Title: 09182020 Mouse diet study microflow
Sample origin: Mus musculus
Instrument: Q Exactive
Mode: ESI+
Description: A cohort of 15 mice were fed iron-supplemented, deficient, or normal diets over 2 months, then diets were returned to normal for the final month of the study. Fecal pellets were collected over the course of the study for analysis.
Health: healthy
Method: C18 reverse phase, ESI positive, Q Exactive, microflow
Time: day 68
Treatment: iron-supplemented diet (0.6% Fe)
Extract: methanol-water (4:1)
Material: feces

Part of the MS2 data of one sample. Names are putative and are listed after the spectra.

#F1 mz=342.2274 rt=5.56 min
75.8720 (int. 36)
79.0549 (int. 46) = C6H7+
81.0708 (int. 72) = C6H9+
83.0859 (int. 50) = C6H11+
93.0706 (int. 61) = C7H9+
95.0495 (int. 42) = C6H7O+
95.0862 (int. 188) = C7H11+
97.1017 (int. 138) = C7H13+
107.0861 (int. 107) = C8H11+
109.1015 (int. 232) = C8H13+
112.1126 (int. 197) = C7H14N+
116.1076 (int. 187) = C6H14NO+
119.0853 (int. 45) = C9H11+
125.0966 (int. 122) = C8H13O+
137.0966 (int. 101) = C9H13O+
142.0212 (int. 41)
149.0965 (int. 40) = C10H13O+
154.1228 (int. 879) = C9H16NO+
155.1069 (int. 78) = C9H15O2+
170.1177 (int. 272) = C9H16NO2+
172.1332 (int. 559) = C9H18NO2+
184.1330 (int. 65) = C10H18NO2+
191.1072 (int. 56)
226.1443 (int. 73) = C12H20NO3+
264.1964 (int. 172) = C16H26NO2+ loss of C2H6O3
282.2068 (int. 382) = C16H28NO3+ loss of C2H4O2
301.1798 (int. 74)
306.2066 (int. 106) = C18H28NO3+ loss of 2 H2O
324.2173 (int. 940) = C18H30NO4+ loss of H2O
324.2521 (int. 49)
342.2278 (int. 1000) = C18H32NO5+ precursor
#F2 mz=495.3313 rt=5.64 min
79.0549 (int. 146) = C6H7+
81.0707 (int. 344) = C6H9+
87.0448 (int. 146) = C4H7O2+
91.0547 (int. 180) = C7H7+
93.0705 (int. 213) = C7H9+
95.0861 (int. 500) = C7H11+
99.0811 (int. 212) = C6H11O+
105.0703 (int. 160) = C8H9+
107.0858 (int. 190) = C8H11+
109.1015 (int. 215) = C8H13+
117.0705 (int. 111) = C9H9+
119.0859 (int. 233) = C9H11+
121.1014 (int. 168)
123.0807 (int. 230) = C8H11O+
133.1011 (int. 142)
135.0806 (int. 124) = C9H11O+
135.1168 (int. 149)
137.0965 (int. 187) = C9H13O+
139.0756 (int. 112) = C8H11O2+
147.0804 (int. 114) = C10H11O+
147.1171 (int. 115)
159.1172 (int. 200) = C12H15+
161.1328 (int. 187) = C12H17+
163.1108 (int. 109)
165.0908 (int. 356) = C10H13O2+
171.1170 (int. 114) = C13H15+
173.1328 (int. 132) = C13H17+
177.1274 (int. 118) = C12H17O+
184.0736 (int. 402) = C9H12O4+•
203.1427 (int. 201)
221.1539 (int. 454) = C14H21O2+
237.1495 (int. 160) = C14H21O3+
239.1644 (int. 168) = C14H23O3+
459.3115 (int. 167) = C28H43O5+ loss of 2 H2O
477.3241 (int. 228) = C28H45O6+ loss of H2O
495.3318 (int. 1000) = C28H47O7+ precursor
#F3 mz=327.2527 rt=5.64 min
79.0551 (int. 74) = C6H7+
81.0706 (int. 160) = C6H9+
83.0863 (int. 72) = C6H11+
91.0548 (int. 55) = C7H7+
93.0704 (int. 136) = C7H9+
95.0863 (int. 149) = C7H11+
97.1017 (int. 118) = C7H13+
98.9847 (int. 55)
99.0810 (int. 209) = C6H11O+
105.0704 (int. 61) = C8H9+
107.0857 (int. 149) = C8H11+
109.1014 (int. 134) = C8H13+
119.0859 (int. 71) = C9H11+
121.1016 (int. 96)
123.1171 (int. 54) = C9H15+
125.0963 (int. 132) = C8H13O+
127.1120 (int. 85) = C8H15O+
133.1015 (int. 140)
135.1169 (int. 115)
141.1276 (int. 377) = C9H17O+
145.1016 (int. 76) = C11H13+
147.1169 (int. 92)
151.1119 (int. 102) = C10H15O+
161.1328 (int. 130) = C12H17+
163.1119 (int. 130) = C11H15O+
165.1277 (int. 74) = C11H17O+
169.1223 (int. 208) = C10H17O2+
179.1436 (int. 84) = C12H19O+
189.1125 (int. 64) = C9H17O4+
241.1958 (int. 60) = C18H25+ loss of CH10O4
259.2050 (int. 88)
277.2167 (int. 611) = C18H29O2+ loss of CH6O2
291.1956 (int. 125)
295.2270 (int. 1000) = C18H31O3+ loss of CH4O
309.2058 (int. 103)
309.2427 (int. 61) = C19H33O3+ loss of H2O
#F4 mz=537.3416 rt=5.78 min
79.0546 (int. 139) = C6H7+
81.0706 (int. 248) = C6H9+
91.0547 (int. 101) = C7H7+
93.0706 (int. 139) = C7H9+
95.0498 (int. 85) = C6H7O+
95.0860 (int. 272) = C7H11+
97.0653 (int. 102) = C6H9O+
97.1014 (int. 87) = C7H13+
99.0810 (int. 130) = C6H11O+
105.0708 (int. 78) = C8H9+
107.0859 (int. 136) = C8H11+
109.1019 (int. 142) = C8H13+
119.0859 (int. 142) = C9H11+
121.1017 (int. 111)
123.0808 (int. 82) = C8H11O+
125.0962 (int. 156) = C8H13O+
131.0854 (int. 95) = C10H11+
133.1013 (int. 117)
135.0805 (int. 95) = C9H11O+
135.1168 (int. 93)
143.0704 (int. 167) = C7H11O3+
145.1013 (int. 136) = C11H13+
147.0803 (int. 102) = C10H11O+
147.1168 (int. 85)
149.0963 (int. 97) = C10H13O+
153.0914 (int. 102) = C9H13O2+
163.1120 (int. 97) = C11H15O+
173.1329 (int. 85) = C13H17+
189.0917 (int. 83) = C12H13O2+
293.2108 (int. 112)
385.2375 (int. 95)
465.2991 (int. 107)
483.3135 (int. 126) = C30H43O5+ loss of 3 H2O
501.3210 (int. 272)
519.3349 (int. 410) = C30H47O7+ loss of H2O
537.3456 (int. 1000) = C30H49O8+ precursor
#F5 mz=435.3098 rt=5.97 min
79.0549 (int. 215) = C6H7+
81.0705 (int. 378) = C6H9+
83.0861 (int. 141) = C6H11+
93.0704 (int. 320) = C7H9+
95.0861 (int. 401) = C7H11+
97.0653 (int. 110) = C6H9O+
97.1018 (int. 247) = C7H13+
99.0810 (int. 141) = C6H11O+
105.0704 (int. 221) = C8H9+
107.0861 (int. 223) = C8H11+
109.1020 (int. 261) = C8H13+
119.0858 (int. 212) = C9H11+
121.1016 (int. 250)
123.1174 (int. 104) = C9H15+
125.0964 (int. 188) = C8H13O+
131.0854 (int. 214) = C10H11+
133.1013 (int. 155)
135.1171 (int. 196)
139.1121 (int. 162) = C9H15O+
145.1012 (int. 143) = C11H13+
147.1170 (int. 170)
151.1118 (int. 112) = C10H15O+
159.1170 (int. 116) = C12H15+
161.1327 (int. 108) = C12H17+
171.1169 (int. 124) = C13H15+
173.1321 (int. 142) = C13H17+
187.1483 (int. 113) = C14H19+
249.2215 (int. 107) = C17H29O+
277.2174 (int. 94) = C18H29O2+
303.2314 (int. 113)
305.2489 (int. 214) = C20H33O2+
371.2943 (int. 102)
381.2784 (int. 95)
399.3262 (int. 148)
417.3432 (int. 102)
435.3139 (int. 1000) = C26H43O5+ precursor
#F6 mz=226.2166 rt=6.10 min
81.0705 (int. 213) = C6H9+
83.0862 (int. 281) = C6H11+
84.9603 (int. 84)
86.0606 (int. 77) = C4H8NO+
93.0705 (int. 138) = C7H9+
95.0861 (int. 295) = C7H11+
97.0653 (int. 158) = C6H9O+
97.1017 (int. 305) = C7H13+
100.0763 (int. 219) = C5H10NO+
107.0858 (int. 160) = C8H11+
109.1017 (int. 256) = C8H13+
111.0810 (int. 192) = C7H11O+
111.1172 (int. 166) = C8H15+
114.0916 (int. 195) = C6H12NO+
114.9568 (int. 139)
117.9800 (int. 151)
121.1015 (int. 230)
123.1170 (int. 60) = C9H15+
125.0964 (int. 81) = C8H13O+
126.9556 (int. 103)
128.1071 (int. 151) = C7H14NO+ loss of C7H14
135.1171 (int. 348)
139.1119 (int. 74) = C9H15O+ loss of C5H13N
139.9876 (int. 65)
142.1227 (int. 83) = C8H16NO+ loss of C6H12
143.9594 (int. 71)
143.9968 (int. 63)
149.1322 (int. 179) = C11H17+ loss of C3H11NO
161.9450 (int. 161)
161.9696 (int. 207)
162.0075 (int. 80)
179.9567 (int. 55)
184.9614 (int. 62)
191.1796 (int. 591) = C14H23+ loss of H2O + NH3
209.1901 (int. 410) = C14H25O+ loss of NH3
226.2166 (int. 1000) = C14H28NO+ precursor
#F7 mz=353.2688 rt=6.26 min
79.0549 (int. 212) = C6H7+
81.0705 (int. 750) = C6H9+
83.0861 (int. 348) = C6H11+
91.0544 (int. 88) = C7H7+
93.0705 (int. 413) = C7H9+
95.0862 (int. 771) = C7H11+
97.0654 (int. 114) = C6H9O+
97.1016 (int. 193) = C7H13+
99.0810 (int. 153) = C6H11O+
105.0708 (int. 93) = C8H9+
107.0855 (int. 360) = C8H11+
109.1018 (int. 437) = C8H13+
111.0809 (int. 93) = C7H11O+
119.0858 (int. 102) = C9H11+
121.1016 (int. 527)
123.1170 (int. 186) = C9H15+
125.0965 (int. 101) = C8H13O+
133.1016 (int. 145)
135.1170 (int. 363)
137.1319 (int. 127)
145.1011 (int. 128) = C11H13+
147.1176 (int. 139)
149.1328 (int. 231) = C11H17+
153.1273 (int. 390) = C10H17O+
159.1166 (int. 114) = C12H15+
163.1479 (int. 159) = C12H19+
167.1432 (int. 188) = C11H19O+
173.1328 (int. 115) = C13H17+
181.1215 (int. 78)
183.1381 (int. 242) = C11H19O2+
233.2267 (int. 229) = C17H29+
243.2113 (int. 159) = C18H27+
251.2358 (int. 162)
261.2220 (int. 281) = C18H29O+ loss of C3H8O3
279.2316 (int. 377)
353.2692 (int. 1000) = C21H37O4+ precursor
#F8 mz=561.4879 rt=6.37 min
79.0548 (int. 54) = C6H7+
81.0705 (int. 244) = C6H9+
83.0860 (int. 102) = C6H11+
93.0702 (int. 54) = C7H9+
95.0860 (int. 199) = C7H11+
97.1016 (int. 72) = C7H13+
99.0810 (int. 39) = C6H11O+
105.0703 (int. 79) = C8H9+
107.0859 (int. 82) = C8H11+
109.1014 (int. 116) = C8H13+
119.0861 (int. 88) = C9H11+
121.1016 (int. 89)
123.1176 (int. 92) = C9H15+
125.0961 (int. 47) = C8H13O+
131.0859 (int. 50) = C10H11+
133.1012 (int. 42)
135.0809 (int. 33) = C9H11O+
135.1170 (int. 76)
137.1325 (int. 32) = C10H17+
145.1013 (int. 55) = C11H13+
149.1328 (int. 51) = C11H17+
159.1169 (int. 49) = C12H15+
161.1327 (int. 32) = C12H17+
173.1329 (int. 46) = C13H17+
293.2471 (int. 45)
301.2155 (int. 34)
307.2624 (int. 44)
321.2777 (int. 43)
405.3723 (int. 37)
419.3851 (int. 41)
431.3910 (int. 34) = C29H51O2+
433.4027 (int. 55)
449.3609 (int. 41)
525.4641 (int. 35)
543.4771 (int. 104)
561.4875 (int. 1000) = C36H65O4+ precursor
#F9 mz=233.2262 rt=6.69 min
79.0549 (int. 185) = C6H7+
81.0705 (int. 352) = C6H9+
83.0862 (int. 48) = C6H11+
93.0706 (int. 295) = C7H9+
93.9558 (int. 50)
95.0861 (int. 400) = C7H11+
97.1016 (int. 46) = C7H13+
107.0860 (int. 212) = C8H11+
109.1014 (int. 222) = C8H13+
121.1015 (int. 881)
123.1170 (int. 65) = C9H15+
135.1170 (int. 703)
137.1328 (int. 74) = C10H17+ loss of C7H12
149.1322 (int. 207) = C11H17+ loss of C6H12
151.1483 (int. 67) = C11H19+ loss of C6H10
157.0468 (int. 41)
163.1490 (int. 61) = C12H19+ loss of C5H10
165.1640 (int. 70) = C12H21+ loss of C5H8
177.1647 (int. 71) = C13H21+ loss of C4H8
191.1784 (int. 44)
215.0889 (int. 53)
222.9839 (int. 47)
233.2265 (int. 1000) = C17H29+ precursor
#F10 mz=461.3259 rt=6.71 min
79.0549 (int. 34)
81.0706 (int. 115) = C6H9+
93.0704 (int. 77) = C7H9+
95.0861 (int. 130) = C7H11+
97.1014 (int. 35)
99.0811 (int. 37)
101.0604 (int. 46) = C5H9O2+
105.0703 (int. 101) = C8H9+
107.0860 (int. 80) = C8H11+
109.1018 (int. 79) = C8H13+
111.0441 (int. 39)
119.0859 (int. 37)
125.0967 (int. 36)
131.0860 (int. 44) = C10H11+
133.1018 (int. 54)
135.0808 (int. 53) = C9H11O+
135.1163 (int. 53)
137.1328 (int. 37)
147.1173 (int. 60)
149.0963 (int. 78) = C10H13O+
151.0758 (int. 42) = C9H11O2+
159.1173 (int. 58) = C12H15+
161.1330 (int. 73) = C12H17+
165.0912 (int. 1000) = C10H13O2+
169.1011 (int. 41) = C13H13+
175.1475 (int. 44)
177.0915 (int. 51) = C11H13O2+
187.1113 (int. 37)
203.1429 (int. 41) = C14H19O+
251.7468 (int. 41)
327.2708 (int. 40)
331.2630 (int. 53)
333.2784 (int. 43)
425.3449 (int. 75)
443.3144 (int. 83)
459.4754 (int. 35)
#F11 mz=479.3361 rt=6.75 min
81.0706 (int. 120) = C6H9+
93.0706 (int. 62) = C7H9+
95.0861 (int. 123) = C7H11+
97.1016 (int. 35)
99.0813 (int. 38)
101.0604 (int. 43) = C5H9O2+
107.0861 (int. 48) = C8H11+
109.1017 (int. 90) = C8H13+
111.0447 (int. 43) = C6H7O2+
119.0860 (int. 51) = C9H11+
121.1014 (int. 38)
123.1173 (int. 56) = C9H15+
125.0963 (int. 27)
131.0858 (int. 28)
133.1015 (int. 50)
135.0808 (int. 31)
135.1167 (int. 35)
145.1012 (int. 38)
147.0804 (int. 34)
147.1176 (int. 44)
149.0963 (int. 74) = C10H13O+
163.1118 (int. 58) = C11H15O+
165.0912 (int. 1000) = C10H13O2+
175.1117 (int. 33)
175.1479 (int. 36)
177.0914 (int. 46) = C11H13O2+
191.1076 (int. 32)
203.1441 (int. 33)
205.1229 (int. 66) = C13H17O2+
221.1540 (int. 61) = C14H21O2+
331.2634 (int. 33)
333.2787 (int. 27)
415.3197 (int. 29)
443.3505 (int. 98)
461.3215 (int. 76)
479.3378 (int. 88) = C28H47O6+ precursor
#F12 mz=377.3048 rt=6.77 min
79.0547 (int. 72) = C6H7+
81.0706 (int. 141) = C6H9+
83.0863 (int. 49) = C6H11+
91.0548 (int. 56) = C7H7+
93.0704 (int. 57) = C7H9+
95.0860 (int. 123) = C7H11+
97.1018 (int. 89) = C7H13+
99.0807 (int. 93) = C6H11O+
105.0703 (int. 141) = C8H9+
107.0860 (int. 65) = C8H11+
109.0651 (int. 73) = C7H9O+
109.1013 (int. 67) = C8H13+
119.0857 (int. 88) = C9H11+
121.1012 (int. 67)
123.1169 (int. 56) = C9H15+
125.0964 (int. 90) = C8H13O+
131.0858 (int. 52) = C10H11+
133.1013 (int. 70)
135.1174 (int. 42)
147.1165 (int. 82)
149.0958 (int. 33) = C10H13O+
149.1330 (int. 41) = C11H17+
151.1118 (int. 51) = C10H15O+
159.1166 (int. 62) = C12H15+
161.1328 (int. 79) = C12H17+
163.1484 (int. 42) = C12H19+
165.1276 (int. 127) = C11H17O+
173.1331 (int. 41) = C13H17+
219.1372 (int. 34)
221.1889 (int. 54)
237.1489 (int. 84) = C14H21O3+
261.2220 (int. 209) = C18H29O+
293.2104 (int. 190)
303.2332 (int. 41) = C20H31O2+ loss of C4H10O
359.2946 (int. 662) = C24H39O2+ loss of H2O
377.3053 (int. 1000) = C24H41O3+ precursor
#F13 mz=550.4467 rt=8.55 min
81.0706 (int. 169) = C6H9+
83.0862 (int. 202) = C6H11+
85.1018 (int. 31)
95.0862 (int. 273) = C7H11+
97.0649 (int. 36)
97.1016 (int. 92) = C7H13+
109.1015 (int. 228) = C8H13+
111.1168 (int. 68) = C8H15+
123.1173 (int. 96) = C9H15+
125.1324 (int. 34)
130.8862 (int. 35)
137.1328 (int. 34)
149.0967 (int. 41) = C10H13O+
149.1331 (int. 33)
153.0913 (int. 46) = C9H13O2+
165.0911 (int. 138) = C10H13O2+
177.0914 (int. 242) = C11H13O2+
187.1118 (int. 48) = C13H15O+
189.1268 (int. 70)
191.1073 (int. 50) = C12H15O2+
195.1023 (int. 35)
203.1069 (int. 225) = C13H15O2+
207.1018 (int. 327) = C12H15O3+
217.1225 (int. 42) = C14H17O2+
219.1022 (int. 151) = C13H15O3+
231.1387 (int. 139) = C15H19O2+
245.1174 (int. 975) = C15H17O3+
247.1328 (int. 83) = C15H19O3+
259.1340 (int. 35)
273.1495 (int. 138) = C17H21O3+
293.2837 (int. 121)
401.7680 (int. 33)
427.3575 (int. 383)
469.3679 (int. 1000) = C31H49O3+ loss of C2H11NO2
469.4344 (int. 59)
487.3784 (int. 460) = C31H51O4+ loss of C2H9NO
#F14 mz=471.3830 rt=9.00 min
81.0706 (int. 26)
147.0806 (int. 81) = C10H11O+
165.0912 (int. 305) = C10H13O2+
177.0916 (int. 42) = C11H13O2+
187.1110 (int. 31)
191.1068 (int. 40) = C12H15O2+
205.1226 (int. 120) = C13H17O2+
207.1019 (int. 1000) = C12H15O3+
247.1331 (int. 276) = C15H19O3+
471.3838 (int. 22) = C31H51O3+ precursor

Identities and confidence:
F1 (342.2274): Ion formula C18H32NO5+; adduct and structure open.
F2 (495.3313): The ion is best explained as C28H47O7+.
F3 (327.2527): Ion formula C19H35O4+; adduct and structure open. Likely class: Fatty Acyls.
F4 (537.3416): Ion formula C30H49O8+; adduct and structure open.
F5 (435.3098): Ion formula C26H43O5+; adduct and structure open.
F6 (226.2166): Ion formula C14H28NO+; adduct and structure open. Likely class: Fatty Acyls.
F7 (353.2688): Ion formula C21H37O4+; adduct and structure open.
F8 (561.4879): Ion formula C36H65O4+; adduct and structure open. Likely class: Fatty Acyls.
F9 (233.2262): Ion formula C17H29+; adduct and structure open.
F10 (461.3259): Ion formula C28H45O5+; adduct and structure open.
F11 (479.3361): Best ion formula, uncertain: C28H47O6+. This ion alone may not settle the call.
F12 (377.3048): Ion formula C24H41O3+; adduct and structure open.
F13 (550.4467): Likely formula C33H56O5 ([M+NH4]+, ion C33H60NO5+).
F14 (471.3830): Ion formula C31H51O3+; adduct and structure open. Likely class: Prenol lipids.
